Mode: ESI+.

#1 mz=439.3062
81.0702  100 = C6H9+
93.0701  47 = C7H9+
95.0857  97 = C7H11+
97.0650  38 = C6H9O+
107.0856  40 = C8H11+
109.1014  59 = C8H13+
121.1014  41 = C9H13+
169.1226  48 = C10H17O2+
279.2321  100 = C18H31O2+ (loss of C7H12O4)
421.2967  40 = C25H41O5+ (loss of H2O)
Assignment: Best ion formula, uncertain: C25H43O6+. This ion alone may not settle the call. Estimated probability 0.74. RT 773 s.

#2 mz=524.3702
81.0701  4
83.0857  3
86.0966  30 = C5H12N+
95.0856  4
104.1071  88 = C5H14NO+
107.0857  3
125.0000  15 = C2H6O4P+
184.0736  100 = C5H15NO4P+
506.3621  9 = C26H53NO6P+ (loss of H2O)
524.3760  19 = C26H55NO7P+ (precursor)
Assignment: LPC 18:0, C26H54NO7P, [M+H]+; lysophosphatidylcholine by its class-specific fragments. RT 722 s.

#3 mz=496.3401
71.0734  1
86.0967  21 = C5H12N+
104.1071  2
125.0001  12 = C2H6O4P+
184.0737  100 = C5H15NO4P+
496.3405  2 = C24H51NO7P+ (precursor)
Assignment: Fragments are those of a lysophosphatidylcholine. Mass fits LPC 16:0, C24H50NO7P, as [M+H]+. RT 752 s.

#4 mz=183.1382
71.0132  70 = C3H3O2+ (loss of C8H16)
81.0338  7 = C5H5O+ (loss of C6H14O)
81.0702  21 = C6H9+ (loss of C5H10O2)
95.0857  18 = C7H11+ (loss of C4H8O2)
99.0442  21 = C5H7O2+ (loss of C6H12)
113.0599  30 = C6H9O2+ (loss of C5H10)
113.9639  10
123.0806  9 = C8H11O+ (loss of C3H8O)
127.0756  12 = C7H11O2+ (loss of C4H8)
183.1383  100 = C11H19O2+ (precursor)
Assignment: The ion is C11H19O2+. Estimated probability 1.00. RT 774 s.

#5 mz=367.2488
79.0545  15 = C6H7+
81.0702  20 = C6H9+
93.0701  17 = C7H9+
95.0493  30 = C6H7O+
95.0857  18 = C7H11+
107.0493  20
151.1120  49 = C10H15O+
165.1278  17 = C11H17O+
177.1278  33 = C12H17O+ (loss of C9H18O4)
275.2007  100 = C18H27O2+ (loss of C3H8O3)
Assignment: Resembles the [M+H-H2O]+ spectrum of FA 18:2;O3 (m/z 311.2217); the precursor differs by +C3H4O. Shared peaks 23, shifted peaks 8. That gives C21H35O5+. The scaffold is a hypothesis. RT 766 s.

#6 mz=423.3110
81.0702  100 = C6H9+
93.0701  41 = C7H9+
95.0857  95 = C7H11+
97.0650  98 = C6H9O+
107.0857  39 = C8H11+
109.1014  65 = C8H13+
121.1013  39 = C9H13+
125.0600  67 = C7H9O2+
143.0705  40 = C7H11O3+
263.2372  67 = C18H31O+ (loss of C7H12O4)
Assignment: Likely formula C25H42O5 ([M+H]+, ion C25H43O5+). Estimated probability 0.78. RT 764 s.

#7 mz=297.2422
71.0860  20 = C5H11+
81.0702  33 = C6H9+
95.0857  34 = C7H11+
99.0806  11 = C6H11O+ (loss of C12H22O2)
109.1014  18 = C8H13+ (loss of C10H20O3)
121.1014  13 = C9H13+ (loss of C9H20O3)
169.1591  13 = C11H21O+ (loss of C7H12O2)
183.1384  100 = C11H19O2+ (loss of C7H14O)
251.2373  18 = C17H31O+ (loss of CH2O2)
279.2321  18 = C18H31O2+ (loss of H2O)
Assignment: The ion is C18H33O3+. Estimated probability 0.99. RT 774 s.

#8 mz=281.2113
71.0859  36 = C5H11+
81.0702  28 = C6H9+
83.0858  20 = C6H11+ (loss of C11H18O3)
95.0857  25 = C7H11+ (loss of C10H18O3)
99.0806  20 = C6H11O+ (loss of C11H18O2)
109.1013  18 = C8H13+ (loss of C9H16O3)
151.1121  29 = C10H15O+ (loss of C7H14O2)
181.1226  73 = C11H17O2+ (loss of C6H12O)
263.2009  42 = C17H27O2+ (loss of H2O)
281.2111  100 = C17H29O3+ (precursor)
Assignment: Likely formula C17H28O3 ([M+H]+, ion C17H29O3+). Estimated probability 0.87. RT 763 s.
Possible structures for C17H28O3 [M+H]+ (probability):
5-Pentyl-2-furanoctanoic acid, CCCCCc1ccc(CCCCCCCC(=O)O)o1: 0.22
something else: 0.78

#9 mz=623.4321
81.0701  27 = C6H9+
95.0856  43 = C7H11+
105.0700  25 = C8H9+
107.0857  34 = C8H11+
109.1013  23 = C8H13+
119.0857  23 = C9H11+
137.1326  28 = C10H17+
435.3270  33 = C30H43O2+ (loss of C9H16O4)
605.4222  34 = C39H57O5+ (loss of H2O)
623.4296  100 = C39H59O6+ (precursor)
Assignment: The ion is C39H59O6+. Estimated probability 0.96. RT 739 s.

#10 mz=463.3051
81.0702  11 = C6H9+
93.0700  7 = C7H9+
95.0856  8 = C7H11+
107.0858  9 = C8H11+
109.1014  7 = C8H13+
121.1016  6 = C9H13+
125.0964  10 = C8H13O+
149.0964  6 = C10H13O+
209.1174  7 = C12H17O3+
463.3046  100 = C27H43O6+ (precursor)
Assignment: C27H43O6+ fits the precursor and fragments; [M+H]+ of C27H42O6. Structure not assigned. RT 765 s.

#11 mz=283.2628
71.0860  73 = C5H11+
81.0702  92 = C6H9+
83.0858  100 = C6H11+
93.0701  61 = C7H9+ (loss of C11H26O2)
95.0857  91 = C7H11+ (loss of C11H24O2)
97.1014  81 = C7H13+ (loss of C11H22O2)
107.0858  60 = C8H11+ (loss of C10H24O2)
121.1015  63 = C9H13+ (loss of C9H22O2)
135.1171  67 = C10H15+ (loss of C8H20O2)
247.2425  63 = C18H31+ (loss of 2 H2O)
Assignment: Level 3: C18H34O2 | [M+H]+ | FA 18:1 or isomer. RT 784 s.

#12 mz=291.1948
71.0859  29
81.0701  40 = C6H9+
93.0700  29 = C7H9+ (loss of C11H18O3)
95.0856  44 = C7H11+ (loss of C11H16O3)
99.0805  23
107.0857  23 = C8H11+ (loss of C10H16O3)
109.1013  26 = C8H13+ (loss of C10H14O3)
193.1227  52
273.1852  23 = C18H25O2+ (loss of H2O)
291.1937  100 = C18H27O3+ (precursor)
Assignment: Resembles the [M+H-H2O]+ spectrum of FA 18:3;O2 (m/z 293.2111); the precursor differs by -H2. 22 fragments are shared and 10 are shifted. Ion formula C18H27O3+. The link is tentative. RT 722 s.

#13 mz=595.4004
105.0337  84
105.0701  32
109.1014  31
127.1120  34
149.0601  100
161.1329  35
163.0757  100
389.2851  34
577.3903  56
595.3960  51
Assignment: Unknown. RT 759 s.

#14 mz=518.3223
71.0859  4
81.0701  3 = C6H9+
86.0966  15 = C5H12N+
95.0856  7 = C7H11+
104.1071  100 = C5H14NO+
109.1013  3 = C8H13+
146.9820  14 = C2H5NaO4P+
313.2738  8 = C19H37O3+
459.2491  51 = C21H41NaO7P+ (loss of C3H9N)
518.3196  17 = C24H50NNaO7P+ (precursor)
Assignment: [M+Na]+ of LPC 16:0, C24H50NO7P; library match, given at the level the spectrum supports. Belongs to lysophosphatidylcholine. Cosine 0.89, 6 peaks. RT 769 s.

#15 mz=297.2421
79.0545  38 = C6H7+
81.0701  94 = C6H9+
93.0700  52 = C7H9+
95.0856  100 = C7H11+
107.0857  54 = C8H11+ (loss of C10H22O3)
109.1013  71 = C8H13+ (loss of C10H20O3)
121.1013  61 = C9H13+ (loss of C9H20O3)
135.1170  37 = C10H15+ (loss of C8H18O3)
251.2009  62 = C16H27O2+ (loss of C2H6O)
279.2324  44 = C18H31O2+ (loss of H2O)
Assignment: The ion is C18H33O3+. Estimated probability 1.00. RT 723 s.

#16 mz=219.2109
79.0545  32 = C6H7+ (loss of C10H20)
81.0701  51 = C6H9+ (loss of C10H18)
93.0700  66 = C7H9+ (loss of C9H18)
95.0856  46 = C7H11+ (loss of C9H16)
107.0857  60 = C8H11+ (loss of C8H16)
121.1013  66 = C9H13+ (loss of C7H14)
135.1170  69 = C10H15+ (loss of C6H12)
149.1328  48 = C11H17+ (loss of C5H10)
163.1484  29 = C12H19+ (loss of C4H8)
219.2112  100 = C16H27+ (precursor)
Assignment: The ion is C16H27+. Estimated probability 1.00. RT 731 s.

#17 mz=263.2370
81.0702  75 = C6H9+ (loss of C12H22O)
93.0701  48 = C7H9+ (loss of C11H22O)
95.0857  76 = C7H11+ (loss of C11H20O)
107.0857  39 = C8H11+ (loss of C10H20O)
109.1014  47 = C8H13+ (loss of C10H18O)
119.0858  34 = C9H11+ (loss of C9H20O)
121.1014  38 = C9H13+ (loss of C9H18O)
133.1014  43 = C10H13+ (loss of C8H18O)
245.2268  62 = C18H29+ (loss of H2O)
263.2372  100 = C18H31O+ (precursor)
Assignment: The ion is C18H31O+. Estimated probability 1.00. RT 768 s.

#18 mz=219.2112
79.0545  29 = C6H7+ (loss of C10H20)
81.0702  44 = C6H9+ (loss of C10H18)
93.0701  55 = C7H9+ (loss of C9H18)
95.0857  42 = C7H11+ (loss of C9H16)
107.0857  52 = C8H11+ (loss of C8H16)
121.1014  62 = C9H13+ (loss of C7H14)
135.1170  62 = C10H15+ (loss of C6H12)
149.1328  47 = C11H17+ (loss of C5H10)
163.1485  29 = C12H19+ (loss of C4H8)
219.2112  100 = C16H27+ (precursor)
Assignment: The ion is C16H27+. Estimated probability 1.00. RT 773 s.

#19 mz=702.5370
71.0859  35 = C5H11+
73.0652  6 = C4H9O+
85.1014  28 = C6H13+
87.0443  12 = C4H7O2+
89.0599  100 = C4H9O2+
97.1014  5 = C7H13+
117.0912  8 = C6H13O2+
133.0862  64 = C6H13O3+
177.1125  23 = C8H17O4+
221.1391  5 = C10H21O5+
Assignment: Likely formula C35H72O12 ([M+NH4]+, ion C35H76NO12+). Likely class: Organooxygen compounds. Estimated probability 0.94. RT 787 s.
Possible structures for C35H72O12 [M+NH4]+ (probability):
CCCCCCCCCCCCCOCCOCCOCCOCCOCCOCCOCCOCCOCCOCCOCCO: 0.30
CC(C)CCCCCCCCCCOCCOCCOCCOCCOCCOCCOCCOCCOCCOCCOCCO: 0.08
something else: 0.62

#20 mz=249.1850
71.0859  13 = C5H11+ (loss of C11H14O2)
81.0702  7 = C6H9+ (loss of C10H16O2)
95.0493  8 = C6H7O+ (loss of C10H18O)
99.0806  9 = C6H11O+ (loss of C10H14O)
105.0700  9 = C8H9+ (loss of C8H16O2)
109.0286  75 = C6H5O2+ (loss of C10H20)
123.0442  16 = C7H7O2+ (loss of C9H18)
137.0598  20 = C8H9O2+ (loss of C8H16)
179.1070  100 = C11H15O2+ (loss of C5H10)
249.1847  19 = C16H25O2+ (precursor)
Assignment: The ion is C16H25O2+. Estimated probability 0.99. RT 741 s.

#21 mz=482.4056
71.0860  61 = C5H11+
83.0857  5 = C6H11+
85.1014  38 = C6H13+
89.0599  100
99.1170  4 = C7H15+
133.0861  69
177.1125  23
283.1752  31 = C12H27O7+ (loss of C13H29N)
447.3479  7
465.3797  32 = C25H53O7+ (loss of NH3)
Assignment: Likely formula C25H52O7 ([M+NH4]+, ion C25H56NO7+). Likely class: Organooxygen compounds. Estimated probability 0.97. RT 787 s.
Possible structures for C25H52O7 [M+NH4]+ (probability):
CCCCCCCCCCCCCOCCOCCOCCOCCOCCOCCO: 0.30
CC(C)CCCCCCCCCCOCCOCCOCCOCCOCCOCCO: 0.11
something else: 0.59

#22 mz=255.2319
71.0859  46 = C5H11+ (loss of C11H20O2)
81.0701  74 = C6H9+ (loss of C10H22O2)
83.0857  100 = C6H11+ (loss of C10H20O2)
93.0700  54 = C7H9+ (loss of C9H22O2)
95.0856  72 = C7H11+ (loss of C9H20O2)
97.1013  71 = C7H13+ (loss of C9H18O2)
107.0856  63 = C8H11+ (loss of C8H20O2)
135.1169  64 = C10H15+ (loss of C6H16O2)
149.1327  53
219.2111  77 = C16H27+ (loss of 2 H2O)
Assignment: The ion is C16H31O2+. Likely class: Fatty Acyls. Estimated probability 1.00. RT 732 s.

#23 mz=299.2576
81.0701  84 = C6H9+
83.0858  46 = C6H11+
93.0700  33 = C7H9+
95.0856  86 = C7H11+
97.1013  36 = C7H13+
109.1013  50 = C8H13+ (loss of C10H22O3)
119.0857  50 = C9H11+ (loss of C9H24O3)
133.1013  48 = C10H13+ (loss of C8H22O3)
217.1956  100 = C16H25+ (loss of C2H10O3)
235.2059  63 = C16H27O+ (loss of C2H8O2)
Assignment: The ion is C18H35O3+. Likely class: Fatty Acyls. Estimated probability 1.00. RT 732 s.

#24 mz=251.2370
71.0860  21 = C5H11+ (loss of C12H20O)
79.0545  11 = C6H7+ (loss of C11H24O)
81.0702  64 = C6H9+ (loss of C11H22O)
83.0858  14 = C6H11+ (loss of C11H20O)
93.0701  17 = C7H9+ (loss of C10H22O)
95.0857  100 = C7H11+ (loss of C10H20O)
109.1014  40 = C8H13+ (loss of C9H18O)
121.1014  19 = C9H13+ (loss of C8H18O)
169.1590  90 = C11H21O+ (loss of C6H10)
251.2372  80 = C17H31O+ (precursor)
Assignment: The ion is C17H31O+. Estimated probability 0.99. RT 775 s.

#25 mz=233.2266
79.0545  38 = C6H7+ (loss of C11H22)
81.0702  69 = C6H9+ (loss of C11H20)
93.0701  53 = C7H9+ (loss of C10H20)
95.0857  60 = C7H11+ (loss of C10H18)
107.0857  32 = C8H11+ (loss of C9H18)
109.1013  21 = C8H13+ (loss of C9H16)
121.1014  100 = C9H13+ (loss of C8H16)
135.1170  83 = C10H15+ (loss of C7H14)
149.1328  25 = C11H17+ (loss of C6H12)
233.2268  79 = C17H29+ (precursor)
Assignment: The ion is C17H29+. Estimated probability 1.00. RT 785 s.

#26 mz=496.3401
71.0860  3
81.0701  3
86.0967  32 = C5H12N+
89.0600  4
95.0858  4
104.1072  93 = C5H14NO+
125.0000  17 = C2H6O4P+
184.0737  100 = C5H15NO4P+
478.3295  8 = C24H49NO6P+ (loss of H2O)
496.3398  19 = C24H51NO7P+ (precursor)
Assignment: Level 3: LPC 16:0 | C24H50NO7P | [M+H]+. RT 778 s.

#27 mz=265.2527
81.0702  56 = C6H9+ (loss of C12H24O)
83.0858  51 = C6H11+ (loss of C12H22O)
93.0701  30 = C7H9+ (loss of C11H24O)
95.0857  65 = C7H11+ (loss of C11H22O)
97.1014  43 = C7H13+ (loss of C11H20O)
109.1014  39 = C8H13+ (loss of C10H20O)
121.1014  38 = C9H13+ (loss of C9H20O)
135.1171  33 = C10H15+ (loss of C8H18O)
247.2424  51 = C18H31+ (loss of H2O)
265.2529  100 = C18H33O+ (precursor)
Assignment: The ion is C18H33O+. Likely class: Fatty Acyls. Estimated probability 1.00. RT 783 s.

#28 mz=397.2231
79.0546  27 = C6H7+
81.0702  27 = C6H9+
83.0858  35 = C6H11+
97.1014  100 = C7H13+
107.0858  36 = C8H11+
125.0964  98 = C8H13O+
189.1125  92 = C9H17O4+
227.1284  34 = C12H19O4+ (loss of C9H14O3)
245.1388  30 = C12H21O5+ (loss of C9H12O2)
397.2230  95 = C21H33O7+ (precursor)
Assignment: Best ion formula, uncertain: C21H33O7+. This ion alone may not settle the call. Estimated probability 0.80. RT 756 s.

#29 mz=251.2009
79.0545  17 = C6H7+ (loss of C10H20O2)
81.0701  23 = C6H9+ (loss of C10H18O2)
83.0858  18 = C6H11+ (loss of C10H16O2)
93.0700  25 = C7H9+ (loss of C9H18O2)
95.0857  23 = C7H11+ (loss of C9H16O2)
97.0650  100 = C6H9O+ (loss of C10H18O)
113.0599  51 = C6H9O2+ (loss of C10H18)
125.0599  44 = C7H9O2+ (loss of C9H18)
143.0705  31
251.2012  47 = C16H27O2+ (precursor)
Assignment: The ion is C16H27O2+. Estimated probability 1.00. RT 765 s.

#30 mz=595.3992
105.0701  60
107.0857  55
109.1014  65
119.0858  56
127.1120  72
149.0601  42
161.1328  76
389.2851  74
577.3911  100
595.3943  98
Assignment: Unassigned. RT 757 s.

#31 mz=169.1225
71.0132  74 = C3H3O2+ (loss of C7H14)
81.0702  39 = C6H9+ (loss of C4H8O2)
95.0857  10 = C7H11+ (loss of C3H6O2)
99.0442  24 = C5H7O2+ (loss of C5H10)
109.0650  22 = C7H9O+ (loss of C3H8O)
111.0443  26 = C6H7O2+ (loss of C4H10)
113.0599  37 = C6H9O2+ (loss of C4H8)
123.0806  16 = C8H11O+ (loss of C2H6O)
127.0755  13 = C7H11O2+ (loss of C3H6)
169.1227  100 = C10H17O2+ (precursor)
Assignment: The ion is C10H17O2+. Estimated probability 1.00. RT 771 s.

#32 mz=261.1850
79.0545  6 = C6H7+ (loss of C11H18O2)
81.0702  7 = C6H9+ (loss of C11H16O2)
93.0701  8 = C7H9+ (loss of C10H16O2)
95.0857  7 = C7H11+ (loss of C10H14O2)
105.0701  6 = C8H9+ (loss of C9H16O2)
107.0857  7 = C8H11+ (loss of C9H14O2)
109.0286  6 = C6H5O2+ (loss of C11H20)
135.0443  100 = C8H7O2+ (loss of C9H18)
191.1069  28 = C12H15O2+ (loss of C5H10)
261.1853  16 = C17H25O2+ (precursor)
Assignment: The ion is C17H25O2+. Estimated probability 0.99. RT 767 s.

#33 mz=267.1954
71.0859  12 = C5H11+ (loss of C11H16O3)
81.0701  10 = C6H9+ (loss of C10H18O3)
83.0494  19 = C5H7O+ (loss of C11H20O2)
83.0858  17 = C6H11+ (loss of C10H16O3)
93.0701  12 = C7H9+ (loss of C9H18O3)
95.0493  19 = C6H7O+ (loss of C10H20O2)
111.0443  21 = C6H7O2+ (loss of C10H20O)
167.1070  91 = C10H15O2+ (loss of C6H12O)
249.1853  14 = C16H25O2+ (loss of H2O)
267.1957  100 = C16H27O3+ (precursor)
Assignment: The ion is C16H27O3+. Estimated probability 1.00. RT 741 s.

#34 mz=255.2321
81.0702  93 = C6H9+ (loss of C10H22O2)
83.0858  100 = C6H11+ (loss of C10H20O2)
93.0701  77 = C7H9+ (loss of C9H22O2)
95.0858  80 = C7H11+ (loss of C9H20O2)
97.1014  77 = C7H13+ (loss of C9H18O2)
107.0857  66 = C8H11+ (loss of C8H20O2)
121.1014  68 = C9H13+ (loss of C7H18O2)
135.1170  74 = C10H15+ (loss of C6H16O2)
149.1329  53
219.2116  65 = C16H27+ (loss of 2 H2O)
Assignment: The ion is C16H31O2+. Estimated probability 1.00. RT 761 s.

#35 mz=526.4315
71.0859  46 = C5H11+
85.1014  31 = C6H13+
89.0599  100
97.1015  5 = C7H13+
133.0861  65
177.1125  22
315.2895  4
327.2018  20 = C14H31O8+ (loss of C13H29N)
447.3479  6
509.4053  21 = C27H57O8+ (loss of NH3)
Assignment: Likely formula C27H56O8 ([M+NH4]+, ion C27H60NO8+). Likely class: Organooxygen compounds. Estimated probability 0.94. RT 785 s.
Possible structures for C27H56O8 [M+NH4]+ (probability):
CCCCCCCCCCCCCOCCOCCOCCOCCOCCOCCOCCO: 0.19
CCCCCCCCCCCC(C)OCCOCCOCCOCCOCCOCCOCCO (in silico): 0.10
something else: 0.71

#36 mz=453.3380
81.0701  15 = C6H9+
93.0700  13 = C7H9+
95.0857  19 = C7H11+
107.0857  22 = C8H11+
109.1014  15 = C8H13+
119.0857  13 = C9H11+
121.1013  10 = C9H13+
133.1013  12 = C10H13+
435.3271  22 = C30H43O2+ (loss of H2O)
453.3374  100 = C30H45O3+ (precursor)
Assignment: The ion is C30H45O3+. Estimated probability 1.00. RT 724 s.

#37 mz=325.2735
81.0701  90 = C6H9+
83.0857  34 = C6H11+
93.0700  40 = C7H9+
95.0856  100 = C7H11+
107.0856  32 = C8H11+
109.1013  55 = C8H13+
121.1013  43 = C9H13+
135.1170  25 = C10H15+ (loss of C10H22O3)
289.2523  34 = C20H33O+ (loss of 2 H2O)
307.2628  93 = C20H35O2+ (loss of H2O)
Assignment: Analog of FA 20:2; mass difference +15.9949, +O. (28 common, 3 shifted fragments) Likely C20H36O3, observed as [M+H]+. Likely change: an extra oxygen (hydroxylated or oxidized form). The scaffold is a hypothesis. RT 730 s.

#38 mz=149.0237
93.0337  4
93.0701  3
95.0493  7
105.0337  100 = C7H5O+ (loss of CO2)
107.0857  3
111.0442  3
121.0287  19 = C7H5O2+ (loss of CO)
121.0396  3
121.1013  2
149.0237  60 = C8H5O3+ (precursor)
Assignment: The ion is C8H5O3+. Estimated probability 1.00. RT 759 s.

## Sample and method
Species: Solanum lycopersicum
Instrument: Q Exactive
Method: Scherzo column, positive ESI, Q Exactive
Material: Placenta
Extract: methanol-water (1:1)
Project: Tomato Endophyte Positive Mode
MassIVE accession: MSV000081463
